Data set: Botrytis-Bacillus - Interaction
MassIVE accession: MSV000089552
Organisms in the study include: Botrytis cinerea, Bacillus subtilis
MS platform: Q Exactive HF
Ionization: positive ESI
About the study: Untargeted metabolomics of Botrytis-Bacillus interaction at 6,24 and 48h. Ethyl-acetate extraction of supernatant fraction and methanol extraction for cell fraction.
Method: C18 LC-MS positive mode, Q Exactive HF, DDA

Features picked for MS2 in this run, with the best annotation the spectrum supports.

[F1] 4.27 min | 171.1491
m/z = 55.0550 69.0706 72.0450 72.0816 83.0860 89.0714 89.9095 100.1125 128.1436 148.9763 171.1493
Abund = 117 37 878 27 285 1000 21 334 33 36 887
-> C9H19N2O+; most likely C9H18N2O as [M+H]+. No structure assigned. (p = 0.92).
Peak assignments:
  55.0550: C4H7+ loss of C5H12N2O
  72.0450: C3H6NO+ loss of C6H13N
  83.0860: C6H11+ loss of C3H8N2O
  89.0714: C3H9N2O+ loss of C6H10
  100.1125: C6H14N+ loss of C3H5NO
  171.1493: C9H19N2O+ precursor

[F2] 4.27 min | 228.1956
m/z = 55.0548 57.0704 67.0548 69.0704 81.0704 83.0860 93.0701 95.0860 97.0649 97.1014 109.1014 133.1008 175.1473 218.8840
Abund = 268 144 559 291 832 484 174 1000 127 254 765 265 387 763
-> Composition C13H26NO2+; not identified further. (p = 1.00).
Peak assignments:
  55.0548: C4H7+ loss of C9H19NO2
  57.0704: C4H9+ loss of C9H17NO2
  67.0548: C5H7+ loss of C8H19NO2
  69.0704: C5H9+ loss of C8H17NO2
  81.0704: C6H9+ loss of C7H17NO2
  83.0860: C6H11+ loss of C7H15NO2
  93.0701: C7H9+ loss of C6H17NO2
  95.0860: C7H11+ loss of C6H15NO2
  97.0649: C6H9O+ loss of C7H17NO
  97.1014: C7H13+ loss of C6H13NO2
  109.1014: C8H13+ loss of C5H13NO2
  133.1008: C10H13+ loss of C3H13NO2

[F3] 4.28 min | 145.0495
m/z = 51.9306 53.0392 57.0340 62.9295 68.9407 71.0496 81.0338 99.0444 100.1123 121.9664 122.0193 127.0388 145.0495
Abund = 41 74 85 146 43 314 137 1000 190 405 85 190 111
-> Composition C6H9O4+; not identified further. Possibly formed in the source. (p = 1.00).
Peak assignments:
  53.0392: C4H5+ loss of C2H4O4
  57.0340: C3H5O+ loss of C3H4O3
  71.0496: C4H7O+ loss of C2H2O3
  81.0338: C5H5O+ loss of CH2O2 + H2O
  99.0444: C5H7O2+ loss of CH2O2
  127.0388: C6H7O3+ loss of H2O
  145.0495: C6H9O4+ precursor

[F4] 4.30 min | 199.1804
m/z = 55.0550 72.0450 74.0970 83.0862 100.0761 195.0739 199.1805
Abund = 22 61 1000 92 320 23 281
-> C11H23N2O+; most likely C11H22N2O as [M+H]+. No structure assigned. Class: Organic carbonic acids and derivatives. (p = 0.96).
Possible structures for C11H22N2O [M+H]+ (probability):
  0.20 3-cyclohexyl-1,1-diethylurea, CCN(CC)C(=O)NC1CCCCC1
  0.80 other
Peak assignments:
  72.0450: C3H6NO+ loss of C8H17N
  74.0970: C4H12N+ loss of C7H11NO
  83.0862: C6H11+ loss of C5H12N2O
  100.0761: C5H10NO+ loss of C6H13N
  199.1805: C11H23N2O+ precursor

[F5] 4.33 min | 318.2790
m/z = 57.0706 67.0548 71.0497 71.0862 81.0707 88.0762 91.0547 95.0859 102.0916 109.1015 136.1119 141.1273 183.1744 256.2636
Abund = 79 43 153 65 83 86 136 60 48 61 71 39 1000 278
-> Composition C21H36NO+; not identified further. Class: Benzene and substituted derivatives. (p = 0.99).
Peak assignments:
  57.0706: C4H9+
  67.0548: C5H7+
  71.0497: C4H7O+
  71.0862: C5H11+
  81.0707: C6H9+
  88.0762: C4H10NO+
  91.0547: C7H7+
  95.0859: C7H11+
  102.0916: C5H12NO+
  109.1015: C8H13+
  136.1119: C9H14N+ loss of C12H22O
  183.1744: C12H23O+ loss of C9H13N

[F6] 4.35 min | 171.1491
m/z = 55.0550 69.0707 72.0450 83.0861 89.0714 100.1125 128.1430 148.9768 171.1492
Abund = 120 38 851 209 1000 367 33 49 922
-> C9H19N2O+; most likely C9H18N2O as [M+H]+. No structure assigned. (p = 0.92).
Peak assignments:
  55.0550: C4H7+ loss of C5H12N2O
  72.0450: C3H6NO+ loss of C6H13N
  83.0861: C6H11+ loss of C3H8N2O
  89.0714: C3H9N2O+ loss of C6H10
  100.1125: C6H14N+ loss of C3H5NO
  171.1492: C9H19N2O+ precursor

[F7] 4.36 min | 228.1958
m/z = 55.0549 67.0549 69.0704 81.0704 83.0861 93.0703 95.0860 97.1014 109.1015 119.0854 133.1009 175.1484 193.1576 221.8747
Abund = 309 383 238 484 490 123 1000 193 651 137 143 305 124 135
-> Composition C13H26NO2+; not identified further. (p = 1.00).
Peak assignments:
  55.0549: C4H7+ loss of C9H19NO2
  67.0549: C5H7+ loss of C8H19NO2
  69.0704: C5H9+ loss of C8H17NO2
  81.0704: C6H9+ loss of C7H17NO2
  83.0861: C6H11+ loss of C7H15NO2
  93.0703: C7H9+ loss of C6H17NO2
  95.0860: C7H11+ loss of C6H15NO2
  97.1014: C7H13+ loss of C6H13NO2
  109.1015: C8H13+ loss of C5H13NO2
  119.0854: C9H11+ loss of C4H15NO2
  133.1009: C10H13+ loss of C3H13NO2
  175.1484: C13H19+ loss of 2 H2O + NH3

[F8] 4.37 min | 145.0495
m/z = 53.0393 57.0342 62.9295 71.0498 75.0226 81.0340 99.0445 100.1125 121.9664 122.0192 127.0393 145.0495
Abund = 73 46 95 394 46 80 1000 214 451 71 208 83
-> Composition C6H9O4+; not identified further. Possibly formed in the source. (p = 1.00).
Peak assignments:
  53.0393: C4H5+ loss of C2H4O4
  57.0342: C3H5O+ loss of C3H4O3
  71.0498: C4H7O+ loss of C2H2O3
  81.0340: C5H5O+ loss of CH2O2 + H2O
  99.0445: C5H7O2+ loss of CH2O2
  127.0393: C6H7O3+ loss of H2O
  145.0495: C6H9O4+ precursor

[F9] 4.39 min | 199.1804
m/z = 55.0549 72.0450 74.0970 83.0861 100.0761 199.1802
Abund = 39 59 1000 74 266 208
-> C11H23N2O+; most likely C11H22N2O as [M+H]+. No structure assigned. Class: Organic carbonic acids and derivatives. (p = 0.96).
Possible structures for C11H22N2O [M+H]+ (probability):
  0.20 3-cyclohexyl-1,1-diethylurea, CCN(CC)C(=O)NC1CCCCC1
  0.80 other
Peak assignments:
  72.0450: C3H6NO+ loss of C8H17N
  74.0970: C4H12N+ loss of C7H11NO
  83.0861: C6H11+ loss of C5H12N2O
  100.0761: C5H10NO+ loss of C6H13N
  199.1802: C11H23N2O+ precursor

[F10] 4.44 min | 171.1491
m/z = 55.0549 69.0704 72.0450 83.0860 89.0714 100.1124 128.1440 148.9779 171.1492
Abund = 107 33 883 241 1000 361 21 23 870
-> C9H19N2O+; most likely C9H18N2O as [M+H]+. No structure assigned. (p = 0.92).
Peak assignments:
  55.0549: C4H7+ loss of C5H12N2O
  72.0450: C3H6NO+ loss of C6H13N
  83.0860: C6H11+ loss of C3H8N2O
  89.0714: C3H9N2O+ loss of C6H10
  100.1124: C6H14N+ loss of C3H5NO
  171.1492: C9H19N2O+ precursor

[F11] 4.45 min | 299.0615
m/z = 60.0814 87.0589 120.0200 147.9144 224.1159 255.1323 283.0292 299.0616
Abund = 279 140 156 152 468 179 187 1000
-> Not annotated.

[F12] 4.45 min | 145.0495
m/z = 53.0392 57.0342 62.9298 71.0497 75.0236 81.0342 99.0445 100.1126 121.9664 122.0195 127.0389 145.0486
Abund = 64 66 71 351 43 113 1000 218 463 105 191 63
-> Composition C6H9O4+; not identified further. Possibly formed in the source. (p = 1.00).
Peak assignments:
  53.0392: C4H5+ loss of C2H4O4
  57.0342: C3H5O+ loss of C3H4O3
  71.0497: C4H7O+ loss of C2H2O3
  81.0342: C5H5O+ loss of CH2O2 + H2O
  99.0445: C5H7O2+ loss of CH2O2
  127.0389: C6H7O3+ loss of H2O
  145.0486: C6H9O4+ precursor

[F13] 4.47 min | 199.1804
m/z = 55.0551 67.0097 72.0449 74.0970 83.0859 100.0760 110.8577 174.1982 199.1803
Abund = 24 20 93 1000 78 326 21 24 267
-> C11H23N2O+; most likely C11H22N2O as [M+H]+. No structure assigned. Class: Organic carbonic acids and derivatives. (p = 0.96).
Possible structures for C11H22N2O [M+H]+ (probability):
  0.20 3-cyclohexyl-1,1-diethylurea, CCN(CC)C(=O)NC1CCCCC1
  0.80 other
Peak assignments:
  72.0449: C3H6NO+ loss of C8H17N
  74.0970: C4H12N+ loss of C7H11NO
  83.0859: C6H11+ loss of C5H12N2O
  100.0760: C5H10NO+ loss of C6H13N
  199.1803: C11H23N2O+ precursor

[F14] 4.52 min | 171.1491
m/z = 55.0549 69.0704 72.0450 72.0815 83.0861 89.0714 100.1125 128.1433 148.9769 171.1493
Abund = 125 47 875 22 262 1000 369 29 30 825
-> C9H19N2O+; most likely C9H18N2O as [M+H]+. No structure assigned. (p = 0.92).
Peak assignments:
  55.0549: C4H7+ loss of C5H12N2O
  69.0704: C5H9+ loss of C4H10N2O
  72.0450: C3H6NO+ loss of C6H13N
  83.0861: C6H11+ loss of C3H8N2O
  89.0714: C3H9N2O+ loss of C6H10
  100.1125: C6H14N+ loss of C3H5NO
  171.1493: C9H19N2O+ precursor

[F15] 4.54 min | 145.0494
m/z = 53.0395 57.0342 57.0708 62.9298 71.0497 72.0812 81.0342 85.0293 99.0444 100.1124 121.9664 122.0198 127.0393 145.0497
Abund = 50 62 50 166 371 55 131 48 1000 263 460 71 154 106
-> Composition C6H9O4+; not identified further. Possibly formed in the source. (p = 1.00).
Peak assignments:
  53.0395: C4H5+ loss of C2H4O4
  57.0342: C3H5O+ loss of C3H4O3
  57.0708: C4H9+ loss of C2O4
  71.0497: C4H7O+ loss of C2H2O3
  81.0342: C5H5O+ loss of CH2O2 + H2O
  85.0293: C4H5O2+ loss of C2H4O2
  99.0444: C5H7O2+ loss of CH2O2
  127.0393: C6H7O3+ loss of H2O
  145.0497: C6H9O4+ precursor

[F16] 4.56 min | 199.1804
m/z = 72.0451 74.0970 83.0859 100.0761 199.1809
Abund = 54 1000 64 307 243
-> C11H23N2O+; most likely C11H22N2O as [M+H]+. No structure assigned. Class: Organic carbonic acids and derivatives. (p = 0.96).
Possible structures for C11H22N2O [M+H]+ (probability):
  0.20 3-cyclohexyl-1,1-diethylurea, CCN(CC)C(=O)NC1CCCCC1
  0.80 other
Peak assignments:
  72.0451: C3H6NO+ loss of C8H17N
  74.0970: C4H12N+ loss of C7H11NO
  83.0859: C6H11+ loss of C5H12N2O
  100.0761: C5H10NO+ loss of C6H13N
  199.1809: C11H23N2O+ precursor

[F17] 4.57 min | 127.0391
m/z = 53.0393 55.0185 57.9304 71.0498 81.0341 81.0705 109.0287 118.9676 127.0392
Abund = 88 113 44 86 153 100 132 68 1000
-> Composition C6H7O3+; not identified further. (p = 1.00).
Peak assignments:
  53.0393: C4H5+ loss of C2H2O3
  55.0185: C3H3O+ loss of C3H4O2
  71.0498: C4H7O+ loss of C2O2
  81.0341: C5H5O+ loss of CH2O2
  109.0287: C6H5O2+ loss of H2O
  127.0392: C6H7O3+ precursor

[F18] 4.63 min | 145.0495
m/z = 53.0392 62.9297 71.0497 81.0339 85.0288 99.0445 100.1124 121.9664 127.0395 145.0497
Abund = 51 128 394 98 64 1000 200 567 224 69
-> Composition C6H9O4+; not identified further. Possibly formed in the source. (p = 1.00).
Peak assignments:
  53.0392: C4H5+ loss of C2H4O4
  71.0497: C4H7O+ loss of C2H2O3
  81.0339: C5H5O+ loss of CH2O2 + H2O
  85.0288: C4H5O2+ loss of C2H4O2
  99.0445: C5H7O2+ loss of CH2O2
  127.0395: C6H7O3+ loss of H2O
  145.0497: C6H9O4+ precursor

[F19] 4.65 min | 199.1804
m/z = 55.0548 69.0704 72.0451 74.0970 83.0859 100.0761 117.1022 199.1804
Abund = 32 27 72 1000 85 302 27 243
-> C11H23N2O+; most likely C11H22N2O as [M+H]+. No structure assigned. Class: Organic carbonic acids and derivatives. (p = 0.96).
Possible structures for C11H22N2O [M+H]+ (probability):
  0.20 3-cyclohexyl-1,1-diethylurea, CCN(CC)C(=O)NC1CCCCC1
  0.80 other
Peak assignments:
  72.0451: C3H6NO+ loss of C8H17N
  74.0970: C4H12N+ loss of C7H11NO
  83.0859: C6H11+ loss of C5H12N2O
  100.0761: C5H10NO+ loss of C6H13N
  199.1804: C11H23N2O+ precursor

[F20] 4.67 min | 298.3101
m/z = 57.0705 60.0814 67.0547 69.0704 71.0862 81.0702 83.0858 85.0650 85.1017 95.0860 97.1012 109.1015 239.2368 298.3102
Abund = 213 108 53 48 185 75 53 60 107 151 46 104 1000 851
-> C19H40NO+; most likely C19H40NO as [M]+. No structure assigned. (p = 0.75).
Possible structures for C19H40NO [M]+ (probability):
  0.15 CCCCCCCCCCCCC(=O)CCC[N+](C)(C)C (in silico)
  0.05 trimethyl(5-oxohexadecyl)azanium, CCCCCCCCCCCC(=O)CCCC[N+](C)(C)C
  0.80 other
Peak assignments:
  57.0705: C4H9+
  60.0814: C3H10N+
  67.0547: C5H7+
  69.0704: C5H9+
  71.0862: C5H11+
  81.0702: C6H9+
  83.0858: C6H11+
  85.0650: C5H9O+
  85.1017: C6H13+
  95.0860: C7H11+
  97.1012: C7H13+
  109.1015: C8H13+ loss of C11H27NO
  239.2368: C16H31O+ loss of C3H9N
  298.3102: C19H40NO+ precursor

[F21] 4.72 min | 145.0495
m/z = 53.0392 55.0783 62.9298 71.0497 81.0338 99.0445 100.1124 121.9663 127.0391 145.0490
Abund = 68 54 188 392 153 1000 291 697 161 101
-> Composition C6H9O4+; not identified further. Possibly formed in the source. (p = 1.00).
Peak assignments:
  53.0392: C4H5+ loss of C2H4O4
  71.0497: C4H7O+ loss of C2H2O3
  81.0338: C5H5O+ loss of CH2O2 + H2O
  99.0445: C5H7O2+ loss of CH2O2
  127.0391: C6H7O3+ loss of H2O
  145.0490: C6H9O4+ precursor

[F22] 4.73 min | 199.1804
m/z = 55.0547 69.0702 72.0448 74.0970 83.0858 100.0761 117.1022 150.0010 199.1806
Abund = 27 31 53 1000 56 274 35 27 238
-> C11H23N2O+; most likely C11H22N2O as [M+H]+. No structure assigned. Class: Organic carbonic acids and derivatives. (p = 0.96).
Possible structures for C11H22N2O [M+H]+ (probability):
  0.20 3-cyclohexyl-1,1-diethylurea, CCN(CC)C(=O)NC1CCCCC1
  0.80 other
Peak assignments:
  72.0448: C3H6NO+ loss of C8H17N
  74.0970: C4H12N+ loss of C7H11NO
  83.0858: C6H11+ loss of C5H12N2O
  100.0761: C5H10NO+ loss of C6H13N
  199.1806: C11H23N2O+ precursor

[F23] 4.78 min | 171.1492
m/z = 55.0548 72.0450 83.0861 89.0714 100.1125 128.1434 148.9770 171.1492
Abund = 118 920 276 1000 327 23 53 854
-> C9H19N2O+; most likely C9H18N2O as [M+H]+. No structure assigned. (p = 0.89).
Possible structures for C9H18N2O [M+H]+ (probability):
  0.28 3-Cyclohexyl-1,1-dimethylurea, CN(C)C(=O)NC1CCCCC1
  0.72 other
Peak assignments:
  55.0548: C4H7+ loss of C5H12N2O
  72.0450: C3H6NO+ loss of C6H13N
  83.0861: C6H11+ loss of C3H8N2O
  89.0714: C3H9N2O+ loss of C6H10
  100.1125: C6H14N+ loss of C3H5NO
  171.1492: C9H19N2O+ precursor

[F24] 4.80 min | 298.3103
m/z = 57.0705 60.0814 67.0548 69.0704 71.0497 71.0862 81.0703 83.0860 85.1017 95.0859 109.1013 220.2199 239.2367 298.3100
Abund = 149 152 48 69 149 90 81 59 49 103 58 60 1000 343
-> C19H40NO+; most likely C19H40NO as [M]+. No structure assigned. (p = 0.76).
Possible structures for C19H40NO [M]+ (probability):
  0.15 CCCCCCCCCCCCC(=O)CCC[N+](C)(C)C (in silico)
  0.05 trimethyl(5-oxohexadecyl)azanium, CCCCCCCCCCCC(=O)CCCC[N+](C)(C)C
  0.80 other
Peak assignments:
  57.0705: C4H9+
  60.0814: C3H10N+
  67.0548: C5H7+
  69.0704: C5H9+
  71.0497: C4H7O+
  71.0862: C5H11+
  81.0703: C6H9+
  83.0860: C6H11+
  85.1017: C6H13+
  95.0859: C7H11+
  109.1013: C8H13+ loss of C11H27NO
  239.2367: C16H31O+ loss of C3H9N
  298.3100: C19H40NO+ precursor

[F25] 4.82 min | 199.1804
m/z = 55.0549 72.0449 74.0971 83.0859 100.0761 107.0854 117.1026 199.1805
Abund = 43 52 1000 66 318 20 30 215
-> C11H23N2O+; most likely C11H22N2O as [M+H]+. No structure assigned. (p = 0.96).
Possible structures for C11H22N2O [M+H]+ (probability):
  0.20 3-cyclohexyl-1,1-diethylurea, CCN(CC)C(=O)NC1CCCCC1
  0.80 other
Peak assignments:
  55.0549: C4H7+ loss of C7H16N2O
  72.0449: C3H6NO+ loss of C8H17N
  74.0971: C4H12N+ loss of C7H11NO
  83.0859: C6H11+ loss of C5H12N2O
  100.0761: C5H10NO+ loss of C6H13N
  199.1805: C11H23N2O+ precursor

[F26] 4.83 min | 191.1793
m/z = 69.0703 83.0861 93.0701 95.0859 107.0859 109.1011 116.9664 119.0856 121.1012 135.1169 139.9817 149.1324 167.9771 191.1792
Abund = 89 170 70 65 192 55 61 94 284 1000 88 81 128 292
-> Composition C14H23+; not identified further. (p = 1.00).
Peak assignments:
  69.0703: C5H9+ loss of C9H14
  83.0861: C6H11+ loss of C8H12
  93.0701: C7H9+ loss of C7H14
  95.0859: C7H11+ loss of C7H12
  107.0859: C8H11+ loss of C6H12
  109.1011: C8H13+ loss of C6H10
  119.0856: C9H11+ loss of C5H12
  121.1012: C9H13+ loss of C5H10
  135.1169: C10H15+ loss of C4H8
  149.1324: C11H17+ loss of C3H6
  191.1792: C14H23+ precursor

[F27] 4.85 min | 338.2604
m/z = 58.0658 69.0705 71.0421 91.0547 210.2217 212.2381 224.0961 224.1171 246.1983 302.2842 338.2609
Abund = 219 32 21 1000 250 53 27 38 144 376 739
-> Composition C21H37ClN+; not identified further. (p = 1.00).
Peak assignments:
  58.0658: C3H8N+
  91.0547: C7H7+
  210.2217: C14H28N+ loss of C7H9Cl
  212.2381: C14H30N+ loss of C7H7Cl
  246.1983: C14H29ClN+ loss of C7H8
  302.2842: C21H36N+ loss of HCl
  338.2609: C21H37ClN+ precursor

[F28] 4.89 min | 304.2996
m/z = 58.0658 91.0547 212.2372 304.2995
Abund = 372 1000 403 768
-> [M]+ of C21H38N: Benzododecinium, CCCCCCCCCCCC[N+](C)(C)Cc1ccccc1, or an isomer much like it. Class: Benzene and substituted derivatives. (p = 0.97).
Possible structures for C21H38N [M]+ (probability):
  0.97 Benzododecinium, CCCCCCCCCCCC[N+](C)(C)Cc1ccccc1
  0.03 other
Peak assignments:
  58.0658: C3H8N+
  91.0547: C7H7+
  212.2372: C14H30N+ loss of C7H8
  304.2995: C21H38N+ precursor

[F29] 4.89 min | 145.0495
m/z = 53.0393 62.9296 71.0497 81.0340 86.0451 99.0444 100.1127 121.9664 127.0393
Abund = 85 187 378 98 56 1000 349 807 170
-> Composition C6H9O4+; not identified further. Possibly formed in the source. (p = 1.00).
Peak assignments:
  53.0393: C4H5+ loss of C2H4O4
  71.0497: C4H7O+ loss of C2H2O3
  81.0340: C5H5O+ loss of CH2O2 + H2O
  99.0444: C5H7O2+ loss of CH2O2
  127.0393: C6H7O3+ loss of H2O

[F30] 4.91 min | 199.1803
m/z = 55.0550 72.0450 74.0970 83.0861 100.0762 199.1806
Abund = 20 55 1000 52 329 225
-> C11H23N2O+; most likely C11H22N2O as [M+H]+. No structure assigned. Class: Organic carbonic acids and derivatives. (p = 0.96).
Possible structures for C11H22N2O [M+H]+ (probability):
  0.20 3-cyclohexyl-1,1-diethylurea, CCN(CC)C(=O)NC1CCCCC1
  0.80 other
Peak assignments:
  72.0450: C3H6NO+ loss of C8H17N
  74.0970: C4H12N+ loss of C7H11NO
  83.0861: C6H11+ loss of C5H12N2O
  100.0762: C5H10NO+ loss of C6H13N
  199.1806: C11H23N2O+ precursor

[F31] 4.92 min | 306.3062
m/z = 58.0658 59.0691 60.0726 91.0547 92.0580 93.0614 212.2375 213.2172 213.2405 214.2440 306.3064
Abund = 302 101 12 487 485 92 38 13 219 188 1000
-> Unknown.

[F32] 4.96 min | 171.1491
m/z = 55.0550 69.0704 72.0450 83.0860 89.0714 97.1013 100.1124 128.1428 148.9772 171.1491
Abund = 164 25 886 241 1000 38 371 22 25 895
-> C9H19N2O+; most likely C9H18N2O as [M+H]+. No structure assigned. (p = 0.92).
Peak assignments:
  55.0550: C4H7+ loss of C5H12N2O
  72.0450: C3H6NO+ loss of C6H13N
  83.0860: C6H11+ loss of C3H8N2O
  89.0714: C3H9N2O+ loss of C6H10
  100.1124: C6H14N+ loss of C3H5NO
  171.1491: C9H19N2O+ precursor

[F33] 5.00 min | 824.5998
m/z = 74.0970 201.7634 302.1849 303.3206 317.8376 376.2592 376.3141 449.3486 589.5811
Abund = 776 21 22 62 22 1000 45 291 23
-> No annotation.
